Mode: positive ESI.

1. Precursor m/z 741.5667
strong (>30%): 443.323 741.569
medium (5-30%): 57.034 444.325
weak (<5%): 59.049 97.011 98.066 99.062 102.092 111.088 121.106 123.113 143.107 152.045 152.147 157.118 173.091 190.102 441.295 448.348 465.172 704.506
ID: No confident match or formula. Elutes at 4.5 min.

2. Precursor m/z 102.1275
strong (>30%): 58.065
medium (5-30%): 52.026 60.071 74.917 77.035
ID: Ion C6H16N+, likely [M+H]+ of C6H15N; structure open. Likely class: Organonitrogen compounds. Elutes at 5.0 min.
Assigned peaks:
  58.065 C3H8N+
Chance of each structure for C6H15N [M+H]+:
  Triethylamine, CCN(CC)CC 38%
  1,3-Dimethylbutylamine, CC(C)CC(C)N 10%
  Dipropylamine, CCCNCCC 10%
  N,N-dimethylbutylamine, CCCCN(C)C 7%
  hexylamine, CCCCCCN 5%
  something else 30%

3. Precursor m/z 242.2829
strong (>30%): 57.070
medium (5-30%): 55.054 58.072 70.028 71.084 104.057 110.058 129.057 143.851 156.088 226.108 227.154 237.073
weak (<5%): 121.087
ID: Composition C16H36N+; not identified further. Likely class: Organonitrogen compounds. Elutes at 4.7 min.
Assigned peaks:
  71.084 C5H11+
  57.070 C4H9+
  55.054 C4H7+

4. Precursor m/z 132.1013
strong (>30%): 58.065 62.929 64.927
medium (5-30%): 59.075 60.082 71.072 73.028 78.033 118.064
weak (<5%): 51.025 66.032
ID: Composition C6H14NO2+; not identified further. Elutes at 5.4 min.
Assigned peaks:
  73.028 C3H5O2+
  66.032 C4H4N+
  60.082 C3H10N+
  58.065 C3H8N+
Chance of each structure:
  Beta-alanine betaine, C[N+](C)(C)CCC(=O)[O-] as [M]+ 26%
  Alanine betaine, CC(C(=O)[O-])[N+](C)(C)C as [M+H]+ 6%
  (3-hydroxy-2-oxopropyl)-trimethylazanium, C[N+](C)(C)CC(=O)CO as [M]+ 6%
  (2-methoxy-2-oxoethyl)-trimethylazanium, COC(=O)C[N+](C)(C)C as [M]+ 4%
  something else 58%

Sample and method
Study organism: Marine sponges, algae and tunicates
Preparation in this study: Ethanol extracts partitioned with n-BuOH, analysed by UPLC-QTOF-MS/MS (Agilent 6545); pure compounds run as authentic standards.
Study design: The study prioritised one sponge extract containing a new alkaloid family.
Sample metadata: material: marine sponge n-BuOH extract; extract: n-BuOH partition of EtOH extract; method: UPLC-QTOF MS/MS, Agilent 6545
Study: Marine Specimens Lab
Accession: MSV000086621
